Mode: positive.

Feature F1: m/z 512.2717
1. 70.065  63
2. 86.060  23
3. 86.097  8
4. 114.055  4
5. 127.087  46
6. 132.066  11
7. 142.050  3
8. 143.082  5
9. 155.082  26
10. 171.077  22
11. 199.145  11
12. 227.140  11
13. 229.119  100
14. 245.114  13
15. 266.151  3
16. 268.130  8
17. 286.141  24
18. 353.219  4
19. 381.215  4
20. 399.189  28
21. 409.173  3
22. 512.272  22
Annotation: Likely formula C23H37N5O8 ([M+H]+, ion C23H38N5O8+). Retention 2.2 min.
Peak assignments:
- 512.272 precursor
- 399.189 C17H27N4O7+
- 353.219 C17H29N4O4+
- 286.141 C12H20N3O5+
- 268.130 C12H18N3O4+
- 245.114 C10H17N2O5+
- 229.119 C10H17N2O4+
- 227.140 C11H19N2O3+
- 199.145 C10H19N2O2+
- 171.077 C7H11N2O3+
- 143.082 C6H11N2O2+
- 132.066 C5H10NO3+
- 114.055 C5H8NO2+
- 86.097 C5H12N+
- 86.060 C4H8NO+
- 70.065 C4H8N+

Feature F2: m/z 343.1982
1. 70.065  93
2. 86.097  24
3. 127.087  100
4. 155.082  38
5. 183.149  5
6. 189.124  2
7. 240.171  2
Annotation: Likely formula C15H26N4O5 ([M+H]+, ion C15H27N4O5+). Class: Polypeptides. Retention 2.1 min.
Peak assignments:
- 183.149 C10H19N2O+
- 86.097 C5H12N+
- 70.065 C4H8N+

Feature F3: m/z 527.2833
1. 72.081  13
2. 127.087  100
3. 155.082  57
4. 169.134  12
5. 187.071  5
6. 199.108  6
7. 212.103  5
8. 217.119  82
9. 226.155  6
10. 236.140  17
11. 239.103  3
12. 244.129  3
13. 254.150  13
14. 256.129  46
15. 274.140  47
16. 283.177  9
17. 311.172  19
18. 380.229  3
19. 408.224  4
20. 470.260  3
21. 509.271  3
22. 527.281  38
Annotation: Likely formula C23H38N6O8 ([M+H]+, ion C23H39N6O8+). Class: Polypeptides. Retention 2.1 min.
Peak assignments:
- 527.281 precursor
- 311.172 C14H23N4O4+
- 283.177 C13H23N4O3+
- 274.140 C11H20N3O5+
- 256.129 C11H18N3O4+
- 254.150 C12H20N3O3+
- 236.140 C12H18N3O2+
- 226.155 C11H20N3O2+
- 217.119 C9H17N2O4+
- 212.103 C9H14N3O3+
- 199.108 C9H15N2O3+
- 187.071 C7H11N2O4+
- 169.134 C9H17N2O+
- 72.081 C4H10N+
Ranked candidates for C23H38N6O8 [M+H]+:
- 0.11 CC(C)C(NC(=O)C1CCCN1C(=O)CN)C(=O)NCC(=O)N1CCCC1C(=O)NC(C(=O)O)C(C)O (in silico)
- 0.89 not listed

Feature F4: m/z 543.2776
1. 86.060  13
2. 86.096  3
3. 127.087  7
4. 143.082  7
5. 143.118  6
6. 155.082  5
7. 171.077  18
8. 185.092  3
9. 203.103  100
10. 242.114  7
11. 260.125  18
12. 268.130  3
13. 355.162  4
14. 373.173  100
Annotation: Likely formula C23H38N6O9 ([M+H]+, ion C23H39N6O9+). Retention 2.2 min.
Peak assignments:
- 373.173 C15H25N4O7+
- 355.162 C15H23N4O6+
- 260.125 C10H18N3O5+
- 242.114 C10H16N3O4+
- 203.103 C8H15N2O4+
- 171.077 C7H11N2O3+
- 143.118 C7H15N2O+
- 143.082 C6H11N2O2+
- 86.060 C4H8NO+

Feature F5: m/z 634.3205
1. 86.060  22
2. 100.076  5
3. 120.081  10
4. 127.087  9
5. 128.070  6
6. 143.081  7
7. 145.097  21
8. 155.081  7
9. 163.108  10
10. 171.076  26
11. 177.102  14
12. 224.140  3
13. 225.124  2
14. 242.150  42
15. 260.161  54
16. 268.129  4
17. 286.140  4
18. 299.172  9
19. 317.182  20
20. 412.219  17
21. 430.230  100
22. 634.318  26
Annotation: Likely formula C29H43N7O9 ([M+H]+, ion C29H44N7O9+). Class: Carboxylic acids and derivatives. Retention 2.0 min.
Peak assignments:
- 634.318 precursor
- 430.230 C18H32N5O7+
- 412.219 C18H30N5O6+
- 317.182 C13H25N4O5+
- 299.172 C13H23N4O4+
- 268.129 C12H18N3O4+
- 260.161 C11H22N3O4+
- 242.150 C11H20N3O3+
- 177.102 C10H13N2O+
- 171.076 C7H11N2O3+
- 163.108 C6H15N2O3+
- 145.097 C6H13N2O2+
- 143.081 C6H11N2O2+
- 128.070 C6H10NO2+
- 120.081 C8H10N+
- 100.076 C5H10NO+
- 86.060 C4H8NO+

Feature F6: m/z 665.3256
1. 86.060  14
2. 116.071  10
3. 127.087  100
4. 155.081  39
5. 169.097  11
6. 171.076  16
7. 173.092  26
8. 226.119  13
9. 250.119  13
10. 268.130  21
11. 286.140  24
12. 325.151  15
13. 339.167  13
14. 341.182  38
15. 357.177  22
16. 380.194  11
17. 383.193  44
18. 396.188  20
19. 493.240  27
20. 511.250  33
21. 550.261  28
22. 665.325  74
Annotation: Likely formula C29H44N8O10 ([M+H]+, ion C29H45N8O10+). Class: Polypeptides. Retention 2.0 min.
Peak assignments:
- 665.325 precursor
- 550.261 C24H36N7O8+
- 511.250 C22H35N6O8+
- 493.240 C22H33N6O7+
- 380.194 C17H26N5O5+
- 250.119 C12H16N3O3+
- 226.119 C10H16N3O3+
- 173.092 C7H13N2O3+
- 171.076 C7H11N2O3+
- 169.097 C8H13N2O2+
- 116.071 C5H10NO2+
- 86.060 C4H8NO+
Ranked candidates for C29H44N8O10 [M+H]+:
- 0.15 CC(NC(=O)C1CCCN1C(=O)CN)C(=O)NCC(=O)N1CCCC1C(=O)N1CC(O)CC1C(=O)NCC(=O)N1CCCC1C(=O)O (in silico)
- 0.85 not listed

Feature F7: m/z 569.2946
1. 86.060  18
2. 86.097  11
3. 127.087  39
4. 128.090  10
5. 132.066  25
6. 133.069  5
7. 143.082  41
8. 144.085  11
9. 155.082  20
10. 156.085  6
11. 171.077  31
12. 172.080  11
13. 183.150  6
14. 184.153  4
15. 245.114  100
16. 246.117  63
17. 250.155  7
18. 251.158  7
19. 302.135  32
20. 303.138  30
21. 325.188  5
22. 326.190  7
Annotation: Likely formula C25H40N6O9 ([M+H]+, ion C25H41N6O9+). Class: Polypeptides. Retention 2.1 min.
Peak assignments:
- 325.188 C15H25N4O4+
- 303.138 C21H19O2+
- 302.135 C12H20N3O6+
- 250.155 C13H20N3O2+
- 245.114 C10H17N2O5+
- 183.150 C10H19N2O+
- 171.077 C7H11N2O3+
- 143.082 C6H11N2O2+
- 132.066 C5H10NO3+
- 86.097 C5H12N+
- 86.060 C4H8NO+

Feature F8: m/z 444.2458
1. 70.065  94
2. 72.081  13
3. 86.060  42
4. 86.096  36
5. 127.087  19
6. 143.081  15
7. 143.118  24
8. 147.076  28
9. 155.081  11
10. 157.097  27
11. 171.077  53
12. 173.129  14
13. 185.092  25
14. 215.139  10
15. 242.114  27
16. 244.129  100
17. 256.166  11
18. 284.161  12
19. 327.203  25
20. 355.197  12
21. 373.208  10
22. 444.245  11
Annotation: Likely formula C19H33N5O7 ([M+H]+, ion C19H34N5O7+). Retention 2.1 min.
Peak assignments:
- 444.245 precursor
- 373.208 C16H29N4O6+ (C3H5NO lost)
- 355.197 C16H27N4O5+ (C3H7NO2 lost)
- 327.203 C15H27N4O4+
- 284.161 C13H22N3O4+
- 256.166 C12H22N3O3+
- 244.129 C10H18N3O4+
- 242.114 C10H16N3O4+
- 215.139 C10H19N2O3+
- 185.092 C8H13N2O3+
- 173.129 C8H17N2O2+
- 171.077 C7H11N2O3+
- 157.097 C7H13N2O2+
- 147.076 C5H11N2O3+
- 143.118 C7H15N2O+
- 143.081 C6H11N2O2+
- 86.096 C5H12N+
- 86.060 C4H8NO+
- 72.081 C4H10N+
- 70.065 C4H8N+

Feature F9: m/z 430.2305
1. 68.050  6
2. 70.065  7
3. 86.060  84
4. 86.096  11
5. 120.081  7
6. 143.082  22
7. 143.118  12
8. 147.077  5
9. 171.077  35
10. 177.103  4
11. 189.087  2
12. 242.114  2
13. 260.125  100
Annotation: Likely formula C18H31N5O7 ([M+H]+, ion C18H32N5O7+). Class: Carboxylic acids and derivatives. Retention 2.2 min.
Peak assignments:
- 260.125 C10H18N3O5+
- 171.077 C7H11N2O3+
- 147.077 C5H11N2O3+
- 143.118 C7H15N2O+
- 143.082 C6H11N2O2+
- 120.081 C8H10N+
- 86.096 C5H12N+
- 86.060 C4H8NO+
- 70.065 C4H8N+
- 68.050 C4H6N+
Ranked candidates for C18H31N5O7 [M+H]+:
- 0.08 CC(C)CC(NC(=O)CN)C(=O)N1CC(O)CC1C(=O)NCC(=O)NC(C)C(=O)O (in silico)
- 0.03 CCC(C)C(NC(=O)CN)C(=O)N1CC(O)CC1C(=O)NCC(=O)NC(C)C(=O)O (in silico)
- 0.89 not listed

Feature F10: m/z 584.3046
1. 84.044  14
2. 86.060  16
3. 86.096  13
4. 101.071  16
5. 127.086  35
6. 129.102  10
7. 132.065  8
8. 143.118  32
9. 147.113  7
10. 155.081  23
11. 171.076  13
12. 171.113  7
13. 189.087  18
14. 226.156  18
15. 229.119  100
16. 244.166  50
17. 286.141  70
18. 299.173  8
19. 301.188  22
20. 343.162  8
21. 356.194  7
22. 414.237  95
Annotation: Likely formula C25H41N7O9 ([M+H]+, ion C25H42N7O9+). Retention 2.1 min.
Peak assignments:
- 356.194 C15H26N5O5+
- 343.162 C14H23N4O6+
- 244.166 C11H22N3O3+
- 229.119 C10H17N2O4+
- 226.156 C11H20N3O2+
- 189.087 C7H13N2O4+
- 171.113 C8H15N2O2+
- 171.076 C7H11N2O3+
- 147.113 C6H15N2O2+
- 143.118 C7H15N2O+
- 132.065 C5H10NO3+
- 129.102 C6H13N2O+
- 101.071 C4H9N2O+
- 86.096 C5H12N+
- 86.060 C4H8NO+
- 84.044 C4H6NO+

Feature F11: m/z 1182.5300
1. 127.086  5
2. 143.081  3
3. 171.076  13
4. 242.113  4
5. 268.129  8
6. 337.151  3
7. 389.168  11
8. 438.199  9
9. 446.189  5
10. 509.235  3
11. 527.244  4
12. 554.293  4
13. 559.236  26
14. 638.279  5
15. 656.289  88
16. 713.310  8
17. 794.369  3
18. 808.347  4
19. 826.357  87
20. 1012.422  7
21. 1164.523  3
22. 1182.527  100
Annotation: Unknown. Retention 2.1 min.

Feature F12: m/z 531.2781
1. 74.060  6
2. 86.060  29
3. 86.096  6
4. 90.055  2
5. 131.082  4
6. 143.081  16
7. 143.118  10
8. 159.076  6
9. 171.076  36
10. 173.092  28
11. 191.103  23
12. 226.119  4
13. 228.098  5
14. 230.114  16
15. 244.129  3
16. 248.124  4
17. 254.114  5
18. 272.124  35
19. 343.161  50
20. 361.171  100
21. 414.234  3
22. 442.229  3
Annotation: Likely formula C22H38N6O9 ([M+H]+, ion C22H39N6O9+). Class: Carboxylic acids and derivatives. Retention 2.1 min.
Peak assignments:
- 361.171 C14H25N4O7+
- 343.161 C14H23N4O6+
- 272.124 C11H18N3O5+
- 254.114 C11H16N3O4+
- 248.124 C9H18N3O5+
- 230.114 C9H16N3O4+
- 228.098 C9H14N3O4+
- 226.119 C10H16N3O3+
- 191.103 C7H15N2O4+
- 173.092 C7H13N2O3+
- 171.076 C7H11N2O3+
- 159.076 C6H11N2O3+
- 143.118 C7H15N2O+
- 143.081 C6H11N2O2+
- 86.096 C5H12N+
- 86.060 C4H8NO+
- 74.060 C3H8NO+

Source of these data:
Sample origin: Burkholderia
MS platform: Orbitrap ID-X
Study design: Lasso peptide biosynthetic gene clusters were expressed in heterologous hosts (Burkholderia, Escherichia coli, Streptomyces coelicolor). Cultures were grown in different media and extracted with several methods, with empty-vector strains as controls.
Medium: 2S4G
Extract: XAD resin
Method: Orbitrap ID-X LC-MS/MS
Title: Non-targeted LC-MS/MS of culture extract of heterologous lasso peptide production strains
